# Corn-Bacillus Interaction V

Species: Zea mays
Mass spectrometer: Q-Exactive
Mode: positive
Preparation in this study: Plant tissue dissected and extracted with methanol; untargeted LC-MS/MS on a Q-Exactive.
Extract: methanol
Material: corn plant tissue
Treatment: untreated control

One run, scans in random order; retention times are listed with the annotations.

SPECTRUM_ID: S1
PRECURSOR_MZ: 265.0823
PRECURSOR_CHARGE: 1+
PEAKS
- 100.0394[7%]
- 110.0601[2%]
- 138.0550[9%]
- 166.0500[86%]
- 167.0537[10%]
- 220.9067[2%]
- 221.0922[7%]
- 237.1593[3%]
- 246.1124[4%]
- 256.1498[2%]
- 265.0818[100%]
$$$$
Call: Assigned ions: 221.0922 C11H13N2O3+, 166.0500 C8H8NO3+, 138.0550 C7H8NO2+, 100.0394 C4H6NO2+. C12H13N2O5+; most likely C12H12N2O5 as [M+H]+. No structure assigned. Confidence 0.83. Retention 167 s.

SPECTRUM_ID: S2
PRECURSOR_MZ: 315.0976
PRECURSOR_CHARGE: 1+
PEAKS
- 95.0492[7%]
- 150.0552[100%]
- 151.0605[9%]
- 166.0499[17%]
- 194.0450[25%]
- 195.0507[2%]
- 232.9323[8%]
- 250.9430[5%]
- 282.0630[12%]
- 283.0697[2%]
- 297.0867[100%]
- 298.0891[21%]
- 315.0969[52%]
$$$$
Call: Fragment formulas: 297.0867 C16H13N2O4+, 194.0450 C9H8NO4+, 166.0499 C8H8NO3+, 150.0552 C8H8NO2+, 95.0492 C6H7O+. C16H15N2O5+ fits the precursor and fragments; [M+H]+ of C16H14N2O5. Structure not assigned. Retention 260 s.

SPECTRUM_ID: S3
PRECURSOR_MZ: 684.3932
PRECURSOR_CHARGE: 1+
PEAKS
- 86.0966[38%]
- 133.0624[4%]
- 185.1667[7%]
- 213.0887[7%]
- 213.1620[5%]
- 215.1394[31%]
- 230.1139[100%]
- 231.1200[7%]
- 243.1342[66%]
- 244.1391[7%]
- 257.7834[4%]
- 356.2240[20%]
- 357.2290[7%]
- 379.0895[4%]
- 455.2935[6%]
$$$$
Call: Fragment formulas: 215.1394 C10H19N2O3+, 86.0966 C5H12N+. C31H54N7O10+; most likely C31H53N7O10 as [M+H]+. No structure assigned. Confidence 0.95. Retention 142 s.

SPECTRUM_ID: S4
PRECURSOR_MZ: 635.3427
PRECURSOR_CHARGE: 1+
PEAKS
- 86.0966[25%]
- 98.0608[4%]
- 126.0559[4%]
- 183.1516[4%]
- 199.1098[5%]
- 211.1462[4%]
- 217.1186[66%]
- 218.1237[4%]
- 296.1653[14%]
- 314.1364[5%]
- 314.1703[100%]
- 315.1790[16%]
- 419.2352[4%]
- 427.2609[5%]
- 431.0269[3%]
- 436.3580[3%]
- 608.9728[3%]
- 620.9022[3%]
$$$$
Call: Assigned ions: 427.2609 C25H35N2O4+, 314.1703 C14H24N3O5+, 296.1653 C19H22NO2+, 86.0966 C5H12N+. C30H47N6O9+; most likely C30H46N6O9 as [M+H]+. No structure assigned. Confidence 0.92. Retention 134 s.
Structure candidates for C30H46N6O9 [M+H]+, most likely first: 0.13 CC(C)CC(NC(=O)C1CCCN1C(=O)C1CCC(=O)N1)C(=O)N1CCCC1C(=O)N1CCCC1C(=O)NC(C(=O)O)C(C)O (in silico) | 0.03 CCC(C)C(NC(=O)C1CCCN1C(=O)C1CCC(=O)N1)C(=O)N1CCCC1C(=O)N1CCCC1C(=O)NC(C(=O)O)C(C)O (in silico) | 0.84 not listed

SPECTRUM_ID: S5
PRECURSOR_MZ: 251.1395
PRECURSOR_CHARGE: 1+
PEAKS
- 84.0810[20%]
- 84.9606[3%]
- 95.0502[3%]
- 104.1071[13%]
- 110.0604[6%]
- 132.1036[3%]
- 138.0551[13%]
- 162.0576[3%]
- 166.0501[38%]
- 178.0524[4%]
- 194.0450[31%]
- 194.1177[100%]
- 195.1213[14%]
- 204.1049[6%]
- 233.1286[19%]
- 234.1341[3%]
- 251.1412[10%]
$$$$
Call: Fragments: 233.1286 C13H17N2O2+, 194.1177 C11H16NO2+, 166.0501 C8H8NO3+, 138.0551 C7H8NO2+, 104.1071 C5H14NO+, 84.0810 C5H10N+. C13H19N2O3+; most likely C13H18N2O3 as [M+H]+. No structure assigned. Confidence 0.92. Retention 124 s.

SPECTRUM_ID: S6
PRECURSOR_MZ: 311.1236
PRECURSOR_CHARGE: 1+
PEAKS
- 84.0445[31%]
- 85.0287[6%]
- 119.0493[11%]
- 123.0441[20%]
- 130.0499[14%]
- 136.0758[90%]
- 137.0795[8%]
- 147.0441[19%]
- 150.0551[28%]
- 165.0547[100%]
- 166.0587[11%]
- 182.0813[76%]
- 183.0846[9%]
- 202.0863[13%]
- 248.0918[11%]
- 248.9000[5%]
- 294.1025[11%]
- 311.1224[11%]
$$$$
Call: Diagnostic: 136.0758 tyrosine immonium. [M+H]+, C14H18N2O6, NC(CCC(O)=NC(Cc1ccc(O)cc1)C(=O)O)C(=O)O, Glutamyltyrosine [level 2]. Retention 38 s.

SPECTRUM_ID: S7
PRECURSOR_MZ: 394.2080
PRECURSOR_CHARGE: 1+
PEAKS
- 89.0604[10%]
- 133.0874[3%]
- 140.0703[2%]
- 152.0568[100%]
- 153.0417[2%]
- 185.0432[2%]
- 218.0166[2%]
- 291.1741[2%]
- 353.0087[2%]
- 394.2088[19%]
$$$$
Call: C18H28N5O5+; most likely C18H27N5O5 as [M+H]+. No structure assigned. Confidence 0.94. Retention 174 s.
Structure candidates for C18H27N5O5 [M+H]+, most likely first: 0.15 CCCCCCCC(=O)Nc1nc2c(ncn2C2CC(O)C(CO)O2)c(=O)[nH]1 (in silico) | 0.04 CCCCCCCC(=O)C1(n2cnc3c(=O)[nH]c(N)nc32)CC(O)C(CO)O1 | 0.04 Nc1nc2c(ncn2CCC(CO)(CO)COC(=O)C2CCCCC2)c(=O)[nH]1 | 0.77 not listed

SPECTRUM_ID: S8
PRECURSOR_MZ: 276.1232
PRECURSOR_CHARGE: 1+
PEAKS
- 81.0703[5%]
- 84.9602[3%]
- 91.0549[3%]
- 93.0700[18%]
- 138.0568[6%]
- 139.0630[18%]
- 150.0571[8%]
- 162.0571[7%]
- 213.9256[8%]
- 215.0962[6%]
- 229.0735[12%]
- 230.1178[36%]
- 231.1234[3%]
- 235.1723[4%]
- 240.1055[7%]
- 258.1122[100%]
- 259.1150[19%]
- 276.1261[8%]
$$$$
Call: Fragment formulas: 258.1122 C15H16NO3+, 230.1178 C14H16NO2+. C15H18NO4+; most likely C15H17NO4 as [M+H]+. No structure assigned. Confidence 0.95. Retention 188 s.

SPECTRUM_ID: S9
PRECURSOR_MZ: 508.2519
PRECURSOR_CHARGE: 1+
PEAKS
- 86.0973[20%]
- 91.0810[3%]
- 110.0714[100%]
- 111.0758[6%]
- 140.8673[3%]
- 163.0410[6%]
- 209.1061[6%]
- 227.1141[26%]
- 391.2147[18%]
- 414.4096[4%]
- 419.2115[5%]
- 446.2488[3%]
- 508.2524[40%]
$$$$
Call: Peaks explained: 209.1061 C14H13N2+, 110.0714 C5H8N3+, 86.0973 C5H12N+. C22H34N7O7+; most likely C22H33N7O7 as [M+H]+. No structure assigned. Confidence 0.95. Retention 100 s.
Structure candidates for C22H33N7O7 [M+H]+, most likely first: 0.21 CCC(C)C(NC(=O)CNC(=O)C1CCC(=O)N1)C(=O)NC(Cc1cnc[nH]1)C(=O)NC(C)C(=O)O (in silico) | 0.79 not listed

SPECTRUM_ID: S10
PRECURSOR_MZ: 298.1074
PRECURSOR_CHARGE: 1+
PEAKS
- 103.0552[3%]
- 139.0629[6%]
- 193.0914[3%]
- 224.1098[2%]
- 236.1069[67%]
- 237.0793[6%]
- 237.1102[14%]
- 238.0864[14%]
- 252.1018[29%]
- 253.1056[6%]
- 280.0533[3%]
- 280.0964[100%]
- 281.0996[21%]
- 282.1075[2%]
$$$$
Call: Main product ions: 280.0964 C17H14NO3+, 252.1018 C16H14NO2+, 238.0864 C15H12NO2+, 236.1069 C16H14NO+. Best ion formula, uncertain: C17H16NO4+. Confidence 0.57. Retention 196 s.

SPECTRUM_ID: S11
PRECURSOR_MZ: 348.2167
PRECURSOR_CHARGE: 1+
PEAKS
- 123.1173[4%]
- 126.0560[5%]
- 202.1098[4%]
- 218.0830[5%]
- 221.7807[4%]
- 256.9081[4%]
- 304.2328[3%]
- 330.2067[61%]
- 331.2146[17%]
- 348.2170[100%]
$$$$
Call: Fragments: 330.2067 C20H28NO3+, 126.0560 C6H8NO2+, 123.1173 C9H15+. Ion formula C20H30NO4+; adduct and structure open. Confidence 0.92. Retention 199 s.

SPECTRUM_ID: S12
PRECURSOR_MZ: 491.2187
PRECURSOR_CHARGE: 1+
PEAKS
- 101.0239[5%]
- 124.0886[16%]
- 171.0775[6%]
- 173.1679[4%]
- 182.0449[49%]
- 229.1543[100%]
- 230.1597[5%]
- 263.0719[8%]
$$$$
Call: Assigned ions: 229.1543 C11H21N2O3+, 182.0449 C8H8NO4+. Ion formula C20H35N4O8S+; adduct and structure open. Confidence 0.98. Retention 86 s.

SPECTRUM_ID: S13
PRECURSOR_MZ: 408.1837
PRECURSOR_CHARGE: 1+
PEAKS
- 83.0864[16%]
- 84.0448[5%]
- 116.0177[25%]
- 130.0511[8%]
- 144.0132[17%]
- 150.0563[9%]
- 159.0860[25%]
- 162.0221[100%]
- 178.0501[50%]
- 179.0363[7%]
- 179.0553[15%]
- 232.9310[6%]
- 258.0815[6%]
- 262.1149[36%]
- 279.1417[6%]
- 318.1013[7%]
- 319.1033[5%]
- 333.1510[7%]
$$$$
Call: Peaks explained: 178.0501 C9H8NO3+, 162.0221 C5H8NO3S+, 144.0132 CH6NO7+, 130.0511 C5H8NO3+, 116.0177 C4H6NOS+, 83.0864 C6H11+. C16H30N3O7S+; most likely C16H29N3O7S as [M+H]+. No structure assigned. Confidence 0.96. Retention 111 s.
Structure candidates for C16H29N3O7S [M+H]+, most likely first: 0.30 CCCC(CCO)SCC(NC(=O)CCC(N)C(=O)O)C(=O)NCC(=O)O | 0.70 not listed

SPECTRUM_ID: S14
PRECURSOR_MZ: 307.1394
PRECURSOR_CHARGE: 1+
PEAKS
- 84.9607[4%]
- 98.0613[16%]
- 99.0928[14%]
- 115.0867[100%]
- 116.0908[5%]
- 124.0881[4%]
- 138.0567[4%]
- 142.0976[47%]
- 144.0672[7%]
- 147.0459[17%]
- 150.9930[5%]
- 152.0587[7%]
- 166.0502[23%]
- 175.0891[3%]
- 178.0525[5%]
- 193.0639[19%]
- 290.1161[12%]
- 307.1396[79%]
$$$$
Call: Fragments: 166.0502 C8H8NO3+, 142.0976 C6H12N3O+, 115.0867 C5H11N2O+, 98.0613 C5H8NO+. Formula only (level 4): ion C14H19N4O4+; adduct uncertain. Retention 112 s.

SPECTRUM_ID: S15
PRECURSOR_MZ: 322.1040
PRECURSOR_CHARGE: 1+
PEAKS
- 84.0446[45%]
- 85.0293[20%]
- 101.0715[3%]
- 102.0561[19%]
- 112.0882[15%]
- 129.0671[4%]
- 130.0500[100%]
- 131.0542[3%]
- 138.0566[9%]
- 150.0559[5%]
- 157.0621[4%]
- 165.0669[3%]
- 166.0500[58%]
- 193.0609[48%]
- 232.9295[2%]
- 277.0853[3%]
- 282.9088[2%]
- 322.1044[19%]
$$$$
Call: Peaks explained: 193.0609 C9H9N2O3+, 166.0500 C8H8NO3+, 130.0500 C5H8NO3+, 102.0561 C4H8NO2+, 85.0293 C4H5O2+, 84.0446 C4H6NO+. Ion formula C14H16N3O6+; adduct and structure open. Confidence 1.00. Retention 45 s.

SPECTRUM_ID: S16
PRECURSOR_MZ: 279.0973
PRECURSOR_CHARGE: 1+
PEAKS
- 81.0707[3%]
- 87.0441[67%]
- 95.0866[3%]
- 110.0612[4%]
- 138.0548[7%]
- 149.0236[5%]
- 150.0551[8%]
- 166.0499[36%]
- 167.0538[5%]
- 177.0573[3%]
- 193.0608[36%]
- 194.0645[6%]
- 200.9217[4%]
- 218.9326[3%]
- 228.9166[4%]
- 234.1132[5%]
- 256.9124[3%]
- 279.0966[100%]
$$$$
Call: Peaks explained: 193.0608 C9H9N2O3+, 166.0499 C8H8NO3+, 150.0551 C8H8NO2+, 149.0236 C8H5O3+, 138.0548 C7H8NO2+, 87.0441 C4H7O2+. Formula only (level 4): C13H14N2O5, [M+H]+. Retention 91 s.

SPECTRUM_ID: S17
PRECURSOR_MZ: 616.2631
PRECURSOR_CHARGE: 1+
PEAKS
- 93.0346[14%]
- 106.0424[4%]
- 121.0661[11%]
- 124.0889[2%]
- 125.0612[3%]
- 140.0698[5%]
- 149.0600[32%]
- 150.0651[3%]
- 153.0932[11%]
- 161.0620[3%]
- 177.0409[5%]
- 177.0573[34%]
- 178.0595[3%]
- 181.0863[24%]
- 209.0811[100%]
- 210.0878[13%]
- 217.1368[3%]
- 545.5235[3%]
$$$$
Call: Fragment formulas: 209.0811 C11H13O4+, 181.0863 C10H13O3+, 149.0600 C9H9O2+, 121.0661 C8H9O+, 93.0346 C6H5O+. Ion formula C28H42NO14+; adduct and structure open. Confidence 1.00. Retention 150 s.

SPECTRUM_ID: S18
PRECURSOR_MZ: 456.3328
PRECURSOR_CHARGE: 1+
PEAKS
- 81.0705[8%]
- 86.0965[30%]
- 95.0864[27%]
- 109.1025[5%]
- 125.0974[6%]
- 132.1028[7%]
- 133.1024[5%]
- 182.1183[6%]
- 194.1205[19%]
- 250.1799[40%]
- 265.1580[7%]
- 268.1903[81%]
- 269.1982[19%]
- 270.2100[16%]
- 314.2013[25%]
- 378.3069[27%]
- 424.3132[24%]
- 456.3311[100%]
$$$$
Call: Fragments: 268.1903 C15H26NO3+, 250.1799 C15H24NO2+, 95.0864 C7H11+, 86.0965 C5H12N+. Ion formula C25H46NO6+; adduct and structure open. Confidence 0.96. Retention 252 s.

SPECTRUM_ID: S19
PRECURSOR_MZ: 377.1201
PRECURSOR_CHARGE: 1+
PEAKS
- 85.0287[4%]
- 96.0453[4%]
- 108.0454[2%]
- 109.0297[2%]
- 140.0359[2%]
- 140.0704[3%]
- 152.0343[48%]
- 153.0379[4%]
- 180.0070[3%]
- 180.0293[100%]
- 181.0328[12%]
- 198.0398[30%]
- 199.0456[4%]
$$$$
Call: C14H21N2O10+; most likely C14H17NO10 as [M+NH4]+. No structure assigned. Confidence 0.91. Retention 50 s.
Structure candidates for C14H17NO10 [M+NH4]+, most likely first: 0.38 TRIBOA-glucoside, O=C1C(OC2OC(CO)C(O)C(O)C2O)Oc2cc(O)ccc2N1O | 0.03 Triglochinin, N#CC(OC1OC(CO)C(O)C(O)C1O)=C(C=CC(=O)O)CC(=O)O | 0.59 not listed

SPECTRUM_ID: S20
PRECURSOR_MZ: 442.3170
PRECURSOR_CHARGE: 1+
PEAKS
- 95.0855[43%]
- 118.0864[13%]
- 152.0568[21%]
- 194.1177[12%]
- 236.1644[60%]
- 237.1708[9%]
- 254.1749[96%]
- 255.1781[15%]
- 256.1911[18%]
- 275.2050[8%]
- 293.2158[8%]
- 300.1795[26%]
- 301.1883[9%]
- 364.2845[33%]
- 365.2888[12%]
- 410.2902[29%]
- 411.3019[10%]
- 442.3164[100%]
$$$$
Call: Main product ions: 410.2902 C23H40NO5+, 364.2845 C22H38NO3+, 300.1795 C15H26NO5+, 254.1749 C14H24NO3+, 236.1644 C14H22NO2+, 95.0855 C7H11+. Ion formula C24H44NO6+; adduct and structure open. Confidence 0.94. Retention 241 s.

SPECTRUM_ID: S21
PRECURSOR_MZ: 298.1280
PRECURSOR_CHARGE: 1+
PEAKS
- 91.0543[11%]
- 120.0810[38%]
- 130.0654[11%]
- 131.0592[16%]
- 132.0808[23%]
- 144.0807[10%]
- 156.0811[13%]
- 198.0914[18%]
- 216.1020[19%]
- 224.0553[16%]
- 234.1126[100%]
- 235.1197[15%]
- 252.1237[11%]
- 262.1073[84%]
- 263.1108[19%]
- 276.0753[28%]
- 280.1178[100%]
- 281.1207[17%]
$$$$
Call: Peaks explained: 280.1178 C14H18NO5+, 234.1126 C13H16NO3+. C14H20NO6+; most likely C14H19NO6 as [M+H]+. No structure assigned. Confidence 0.95. Retention 34 s.
Structure candidates for C14H19NO6 [M+H]+, most likely first: 0.24 O=C(O)C(Cc1ccccc1)NCC1(O)OCC(O)C1O | 0.19 O=C(O)C(Cc1ccccc1)NCC(=O)C(O)C(O)CO | 0.57 not listed

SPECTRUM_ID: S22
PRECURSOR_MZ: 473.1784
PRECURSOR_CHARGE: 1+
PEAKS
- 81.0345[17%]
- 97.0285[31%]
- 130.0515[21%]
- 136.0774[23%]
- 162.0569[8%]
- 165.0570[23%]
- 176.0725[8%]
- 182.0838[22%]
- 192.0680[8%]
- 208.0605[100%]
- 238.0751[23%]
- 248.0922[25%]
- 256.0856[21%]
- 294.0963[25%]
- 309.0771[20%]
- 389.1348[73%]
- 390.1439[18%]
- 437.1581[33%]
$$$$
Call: Main product ions: 437.1581 C20H25N2O9+, 389.1348 C19H21N2O7+, 208.0605 C10H10NO4+, 97.0285 C5H5O2+. C20H29N2O11+; most likely C20H28N2O11 as [M+H]+. No structure assigned. Confidence 0.97. Retention 37 s.
Structure candidates for C20H28N2O11 [M+H]+, most likely first: 0.12 O=C(CCC(NCC(=O)C(O)C(O)C(O)CO)C(=O)O)NC(Cc1ccc(O)cc1)C(=O)O (in silico) | 0.88 not listed

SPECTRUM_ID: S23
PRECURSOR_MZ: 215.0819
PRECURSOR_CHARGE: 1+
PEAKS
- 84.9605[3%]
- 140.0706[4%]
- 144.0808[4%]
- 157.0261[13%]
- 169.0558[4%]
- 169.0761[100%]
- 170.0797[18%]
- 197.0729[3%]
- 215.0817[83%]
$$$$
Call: Fragment formulas: 169.0761 C11H9N2+, 144.0808 C10H10N+. C12H11N2O2+; most likely C12H10N2O2 as [M+H]+. No structure assigned. Confidence 0.94. Retention 104 s.
Structure candidates for C12H10N2O2 [M+H]+, most likely first: 0.30 2,9-dihydro-1H-pyrido[3,4-b]indole-3-carboxylic acid, O=C(O)C1=Cc2c([nH]c3ccccc23)CN1 | 0.05 4,9-dihydro-3H-pyrido[3,4-b]indole-1-carboxylic acid, O=C(O)C1=NCCc2c1[nH]c1ccccc21 (in silico) | 0.65 not listed

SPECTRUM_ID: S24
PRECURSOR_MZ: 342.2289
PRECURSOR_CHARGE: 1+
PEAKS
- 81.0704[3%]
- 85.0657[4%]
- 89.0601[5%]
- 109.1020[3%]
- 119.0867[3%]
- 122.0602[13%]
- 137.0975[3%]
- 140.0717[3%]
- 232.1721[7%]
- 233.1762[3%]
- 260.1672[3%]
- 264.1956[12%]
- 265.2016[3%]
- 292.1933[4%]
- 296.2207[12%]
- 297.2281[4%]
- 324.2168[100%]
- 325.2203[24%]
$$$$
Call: C18H32NO5+ fits the precursor and fragments; [M+H]+ of C18H31NO5. Structure not assigned. Retention 238 s.

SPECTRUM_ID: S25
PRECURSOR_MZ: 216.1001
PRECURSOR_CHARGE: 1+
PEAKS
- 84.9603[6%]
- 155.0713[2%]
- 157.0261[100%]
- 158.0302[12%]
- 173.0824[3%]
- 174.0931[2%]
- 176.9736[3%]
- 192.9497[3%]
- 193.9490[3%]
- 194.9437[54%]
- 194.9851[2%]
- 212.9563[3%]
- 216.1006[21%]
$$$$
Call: Ion formula C11H15NNaO2+; adduct and structure open. Another ion of the same compound would help confirm this. Confidence 0.97. Retention 84 s.

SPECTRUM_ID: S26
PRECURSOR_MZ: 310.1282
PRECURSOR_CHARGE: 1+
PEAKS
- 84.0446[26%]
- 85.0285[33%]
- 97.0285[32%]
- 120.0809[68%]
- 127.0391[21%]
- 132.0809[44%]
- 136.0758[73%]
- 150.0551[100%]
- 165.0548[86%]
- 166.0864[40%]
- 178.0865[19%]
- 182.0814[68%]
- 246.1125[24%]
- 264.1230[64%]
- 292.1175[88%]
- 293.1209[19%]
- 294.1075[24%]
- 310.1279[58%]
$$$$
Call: Fragment formulas: 292.1175 C15H18NO5+, 150.0551 C8H8NO2+. Ion formula C15H20NO6+; adduct and structure open. Class: Carboxylic acids and derivatives. Confidence 1.00. Retention 32 s.

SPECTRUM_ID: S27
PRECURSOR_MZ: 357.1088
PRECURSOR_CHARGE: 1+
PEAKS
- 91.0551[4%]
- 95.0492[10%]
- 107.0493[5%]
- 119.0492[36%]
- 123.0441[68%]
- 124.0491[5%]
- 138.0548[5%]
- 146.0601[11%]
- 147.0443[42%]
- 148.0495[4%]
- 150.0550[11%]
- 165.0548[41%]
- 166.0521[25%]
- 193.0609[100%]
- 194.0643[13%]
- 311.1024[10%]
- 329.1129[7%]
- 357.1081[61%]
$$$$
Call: Fragment formulas: 193.0609 C9H9N2O3+, 165.0548 C9H9O3+, 147.0443 C9H7O2+, 123.0441 C7H7O2+. C18H17N2O6+; most likely C18H16N2O6 as [M+H]+. No structure assigned. Class: Carboxylic acids and derivatives. Confidence 0.72. Retention 139 s.

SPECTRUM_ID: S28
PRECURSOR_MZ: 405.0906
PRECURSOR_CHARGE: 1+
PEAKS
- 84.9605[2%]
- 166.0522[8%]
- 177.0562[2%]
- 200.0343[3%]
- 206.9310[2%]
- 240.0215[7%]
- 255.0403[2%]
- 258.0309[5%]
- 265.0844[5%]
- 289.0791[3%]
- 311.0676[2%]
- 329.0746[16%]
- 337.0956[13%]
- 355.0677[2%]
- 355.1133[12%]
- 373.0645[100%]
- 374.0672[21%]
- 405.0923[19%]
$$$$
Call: Main product ions: 373.0645 C19H12F3N2OS+, 337.0956 C20H12F3N2+, 329.0746 C17H14FN2O2S+. C20H16F3N2O2S+ fits the precursor and fragments; [M+H]+ of C20H15F3N2O2S. Structure not assigned. Retention 153 s.
